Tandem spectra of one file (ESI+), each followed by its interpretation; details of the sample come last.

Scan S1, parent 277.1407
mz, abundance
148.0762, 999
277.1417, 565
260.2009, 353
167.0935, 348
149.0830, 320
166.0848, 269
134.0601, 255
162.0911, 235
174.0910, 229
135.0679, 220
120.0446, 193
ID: Not annotated. Retention 8.5 min.

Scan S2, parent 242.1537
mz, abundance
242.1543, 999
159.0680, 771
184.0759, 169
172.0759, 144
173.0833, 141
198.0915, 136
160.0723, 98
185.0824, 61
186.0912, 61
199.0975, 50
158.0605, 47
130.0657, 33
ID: Composition C16H20NO+; not identified further. Retention 8.3 min.
Fragment ions: 130.0657: C9H8N+ | 158.0605: C10H8NO+ | 159.0680: C10H9NO+• | 172.0759: C11H10NO+ | 173.0833: C11H11NO+• | 184.0759: C12H10NO+ | 186.0912: C12H12NO+ | 198.0915: C13H12NO+ | 242.1543: C16H20NO+ precursor

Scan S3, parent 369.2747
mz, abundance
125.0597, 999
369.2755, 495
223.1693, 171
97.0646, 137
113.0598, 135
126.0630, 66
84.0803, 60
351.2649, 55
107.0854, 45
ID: C20H37N2O4+; most likely C20H36N2O4 as [M+H]+. No structure assigned. Retention 8.3 min.
Fragment ions: 84.0803: C5H10N+ | 97.0646: C6H9O+ | 107.0854: C8H11+ | 113.0598: C6H9O2+ | 125.0597: C7H9O2+ | 223.1693: C14H23O2+ | 351.2649: C20H35N2O3+ | 369.2755: C20H37N2O4+ precursor

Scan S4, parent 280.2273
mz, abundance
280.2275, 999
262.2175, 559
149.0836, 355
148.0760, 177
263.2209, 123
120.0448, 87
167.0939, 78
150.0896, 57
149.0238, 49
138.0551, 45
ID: C17H30NO2+; most likely C17H29NO2 as [M+H]+. No structure assigned. Retention 8.4 min.
Fragment ions: 120.0448: C7H6NO+ | 138.0551: C7H8NO2+ | 148.0760: C9H10NO+ | 149.0836: C9H11NO+• | 167.0939: C9H13NO2+• | 262.2175: C17H28NO+ | 280.2275: C17H30NO2+ precursor

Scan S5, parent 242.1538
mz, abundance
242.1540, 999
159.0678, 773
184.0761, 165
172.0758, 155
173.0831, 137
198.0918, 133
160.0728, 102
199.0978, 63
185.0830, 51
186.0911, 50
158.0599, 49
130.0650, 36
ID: Composition C16H20NO+; not identified further. Retention 8.3 min.
Fragment ions: 130.0650: C9H8N+ | 158.0599: C10H8NO+ | 159.0678: C10H9NO+• | 172.0758: C11H10NO+ | 173.0831: C11H11NO+• | 184.0761: C12H10NO+ | 186.0911: C12H12NO+ | 198.0918: C13H12NO+ | 242.1540: C16H20NO+ precursor

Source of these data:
Organism: Burkholderia thailandensis
Mass spectrometer: impact II
Preparation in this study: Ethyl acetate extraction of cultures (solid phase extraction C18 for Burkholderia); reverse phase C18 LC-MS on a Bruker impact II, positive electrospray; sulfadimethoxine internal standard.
Material: bacterial culture extract
Accession: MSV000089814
